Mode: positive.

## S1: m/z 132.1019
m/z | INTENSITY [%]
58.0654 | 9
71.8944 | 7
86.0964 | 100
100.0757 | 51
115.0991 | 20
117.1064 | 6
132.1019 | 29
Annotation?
Composition C6H14NO2+; not identified further. Retention 412 s.
Fragment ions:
132.1019 = precursor
100.0757 = C5H10NO+ (loss of CH4O)
86.0964 = C5H12N+ (loss of CH2O2)
58.0654 = C3H8N+ (loss of C3H6O2)

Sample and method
Sample origin: Komagataella phaffii
Instrument: Q Exactive HF
Method: HILIC BEH Amide, positive mode, Q Exactive HF, ddMS2
Study: Komagataella phaffii metabolites BEH Amide 10mM HCOONH4 17min
Tags: yeast, HILIC, metabolites
Repository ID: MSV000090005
